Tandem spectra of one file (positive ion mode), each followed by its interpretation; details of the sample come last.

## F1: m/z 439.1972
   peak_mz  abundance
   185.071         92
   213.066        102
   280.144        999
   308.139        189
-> C23H27N4O5+; most likely C23H26N4O5 as [M+H]+. No structure assigned. Class: Carboxylic acids and derivatives. (p = 0.91). Observed at 357 s.
Peak formulas, by exact mass: 308.139: C18H18N3O2+ (loss of C5H9NO3) | 280.144: C17H18N3O+ (loss of C6H9NO4) | 213.066: C12H9N2O2+ | 185.071: C11H9N2O+

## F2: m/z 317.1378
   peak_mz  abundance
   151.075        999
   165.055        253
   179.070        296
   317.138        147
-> [M+H]+ of 1,2-bis(3,4-dimethoxyphenyl)ethanone (C18H20O5); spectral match. COc1ccc(CC(=O)c2ccc(OC)c(OC)c2)cc1OC. Compound class: Phenylpropanoids and polyketides > Stilbenes. Observed at 351 s.
Peak formulas, by exact mass: 317.138: C18H21O5+ precursor | 179.070: C10H11O3+ (loss of C8H10O2) | 165.055: C9H9O3+ from *C(=O)c1ccc(OC)c(OC)c1 | 151.075: C9H11O2+ from *Cc1ccc(OC)c(OC)c1

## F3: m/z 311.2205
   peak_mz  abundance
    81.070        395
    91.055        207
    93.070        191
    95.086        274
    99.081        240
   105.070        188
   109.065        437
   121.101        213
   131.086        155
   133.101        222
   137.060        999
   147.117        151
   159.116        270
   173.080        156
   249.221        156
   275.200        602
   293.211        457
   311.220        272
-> Ion formula probably C18H31O4+. (p = 0.80). Observed at 359 s.
Peak formulas, by exact mass: 311.220: C18H31O4+ precursor | 293.211: C18H29O3+ (loss of H2O) | 275.200: C18H27O2+ (loss of 2 H2O) | 249.221: C17H29O+ (loss of CH2O3) | 173.080: C8H13O4+ (loss of C10H18) | 159.116: C12H15+ (loss of C6H16O4) | 147.117: C11H15+ (loss of C7H16O4) | 137.060: C8H9O2+ (loss of C10H22O2) | 133.101: C10H13+ (loss of C8H18O4) | 131.086: C10H11+ (loss of C8H20O4) | 121.101: C9H13+ (loss of C9H18O4) | 109.065: C7H9O+ | 105.070: C8H9+ | 99.081: C6H11O+ | 95.086: C7H11+ | 93.070: C7H9+ | 91.055: C7H7+ | 81.070: C6H9+

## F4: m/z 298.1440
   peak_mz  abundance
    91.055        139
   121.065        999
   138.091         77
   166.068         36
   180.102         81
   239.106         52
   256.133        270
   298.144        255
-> Composition C18H20NO3+; not identified further. (p = 0.99). Observed at 351 s.
Peak formulas, by exact mass: 298.144: C18H20NO3+ precursor | 256.133: C16H18NO2+ (loss of C2H2O) | 239.106: C16H15O2+ (loss of C2H5NO) | 180.102: C10H14NO2+ (loss of C8H6O) | 138.091: C8H12NO+ (loss of C10H8O2) | 121.065: C8H9O+ (loss of C10H11NO2) | 91.055: C7H7+

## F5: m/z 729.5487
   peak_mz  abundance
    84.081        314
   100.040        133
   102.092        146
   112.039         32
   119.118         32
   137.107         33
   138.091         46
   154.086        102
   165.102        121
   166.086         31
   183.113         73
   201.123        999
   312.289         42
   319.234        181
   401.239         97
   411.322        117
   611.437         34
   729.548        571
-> C37H73N6O8+; most likely C37H72N6O8 as [M+H]+. No structure assigned. Class: Fatty Acyls. (p = 0.97). Observed at 351 s.
Ranked candidates for C37H72N6O8 [M+H]+: CC(C)CCCCCCCCCCC(=O)N(O)CCCCCNC(=O)CCC(=O)N(O)CCCCCNC(=O)CCC(=O)N(O)CCCCCN 7% | CCCCCCCCCCCCCC(=O)N(O)CCCCCNC(=O)CCC(=O)N(O)CCCCCNC(=O)CCC(=O)N(O)CCCCCN 3% | none of these 90%
Peak formulas, by exact mass: 729.548: C37H73N6O8+ precursor | 411.322: C23H43N2O4+ | 401.239: C18H33N4O6+ | 319.234: C14H31N4O4+ | 312.289: C19H38NO2+ | 201.123: C9H17N2O3+ | 183.113: C9H15N2O2+ | 165.102: C9H13N2O+ | 154.086: C8H12NO2+ | 138.091: C8H12NO+ | 102.092: C5H12NO+ | 100.040: C4H6NO2+ | 84.081: C5H10N+

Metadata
Listed for the study as a whole: Streptomyces, Micromonospora, Actinomadura, Verrucosispora
Instrument: Q Exactive
Study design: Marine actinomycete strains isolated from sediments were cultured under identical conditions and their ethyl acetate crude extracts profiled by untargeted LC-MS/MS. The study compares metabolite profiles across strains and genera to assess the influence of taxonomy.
Medium: medium A1
Extract: ethyl acetate
Method: Q Exactive, C18, positive mode
Strain: PTE-030
Time: 7 days
Material: bacterial culture crude extract
Project: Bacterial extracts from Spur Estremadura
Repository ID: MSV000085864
